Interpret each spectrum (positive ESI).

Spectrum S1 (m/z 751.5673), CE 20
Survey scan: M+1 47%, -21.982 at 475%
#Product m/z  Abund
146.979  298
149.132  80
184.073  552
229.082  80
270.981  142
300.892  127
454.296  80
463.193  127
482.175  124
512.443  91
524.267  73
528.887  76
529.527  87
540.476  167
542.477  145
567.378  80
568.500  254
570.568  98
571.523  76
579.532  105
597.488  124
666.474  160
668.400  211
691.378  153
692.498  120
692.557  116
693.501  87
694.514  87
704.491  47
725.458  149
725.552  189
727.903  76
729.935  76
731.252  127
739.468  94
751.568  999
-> Ion formula C41H81N2NaO6P+; adduct and structure open. Class: Sphingolipids. Another ion of the same compound would help confirm this. Eluted at 15.9 min.

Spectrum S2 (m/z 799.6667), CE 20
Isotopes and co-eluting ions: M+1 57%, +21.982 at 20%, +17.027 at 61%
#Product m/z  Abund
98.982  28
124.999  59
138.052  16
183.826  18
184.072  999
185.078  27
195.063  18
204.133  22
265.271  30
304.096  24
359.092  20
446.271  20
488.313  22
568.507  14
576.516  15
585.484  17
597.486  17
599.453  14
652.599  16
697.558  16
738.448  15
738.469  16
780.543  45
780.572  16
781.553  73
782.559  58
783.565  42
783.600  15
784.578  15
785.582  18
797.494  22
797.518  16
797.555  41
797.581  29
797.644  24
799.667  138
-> sphingomyelin; SM 41:2;O2; C46H91N2O6P; [M+H]+. Eluted at 15.9 min.

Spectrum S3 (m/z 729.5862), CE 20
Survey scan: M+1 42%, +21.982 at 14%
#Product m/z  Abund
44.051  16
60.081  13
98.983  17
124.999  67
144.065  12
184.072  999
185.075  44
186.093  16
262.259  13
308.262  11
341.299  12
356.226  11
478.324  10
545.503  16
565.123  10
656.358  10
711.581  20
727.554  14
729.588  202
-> Lipid: SM 36:2;O2 (C41H81N2O6P, [M+H]+). Eluted at 15.9 min.

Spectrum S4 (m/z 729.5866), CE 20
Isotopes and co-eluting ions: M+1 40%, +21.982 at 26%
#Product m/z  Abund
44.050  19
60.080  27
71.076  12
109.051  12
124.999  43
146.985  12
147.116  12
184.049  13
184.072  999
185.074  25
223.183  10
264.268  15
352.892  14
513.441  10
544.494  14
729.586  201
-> Level 3: SM 36:2;O2 | C41H81N2O6P | [M+H]+. Eluted at 15.9 min.

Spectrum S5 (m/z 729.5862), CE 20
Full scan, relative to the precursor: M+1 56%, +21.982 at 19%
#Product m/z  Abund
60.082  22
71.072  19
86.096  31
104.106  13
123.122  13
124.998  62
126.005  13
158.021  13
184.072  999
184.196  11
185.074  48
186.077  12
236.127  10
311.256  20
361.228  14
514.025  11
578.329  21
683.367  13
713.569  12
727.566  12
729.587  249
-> Assigned ions: 184.072 C5H15NO4P+, 124.998 C4HN2O3+. sphingomyelin; SM 36:2;O2; C41H81N2O6P; [M+H]+. Eluted at 15.9 min.

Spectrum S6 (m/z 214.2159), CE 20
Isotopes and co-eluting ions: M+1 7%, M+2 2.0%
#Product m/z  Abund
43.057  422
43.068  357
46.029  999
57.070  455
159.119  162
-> Ion formula C13H28NO+; adduct and structure open. Eluted at 15.9 min.

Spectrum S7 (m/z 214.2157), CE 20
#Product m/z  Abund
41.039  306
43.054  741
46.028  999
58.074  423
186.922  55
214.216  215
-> Fragment formulas: 46.028 CH4NO+, 43.054 C3H7+, 41.039 C3H5+. Ion formula C13H28NO+; adduct and structure open. Eluted at 15.9 min.

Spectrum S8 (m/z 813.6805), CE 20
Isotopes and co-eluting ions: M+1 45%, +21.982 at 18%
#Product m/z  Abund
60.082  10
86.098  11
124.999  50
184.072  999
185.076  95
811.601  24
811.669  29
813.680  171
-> Fragments: 184.072 C5H15NO4P+, 124.999 C2H6O4P+. Level 3: SM 42:2;O2 | C47H93N2O6P | [M+H]+. Eluted at 16.0 min.

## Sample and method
Species: Homo sapiens
MS platform: Bruker TIMS tof MS
Extract: FASP residue (concentrate)
Material: urine
This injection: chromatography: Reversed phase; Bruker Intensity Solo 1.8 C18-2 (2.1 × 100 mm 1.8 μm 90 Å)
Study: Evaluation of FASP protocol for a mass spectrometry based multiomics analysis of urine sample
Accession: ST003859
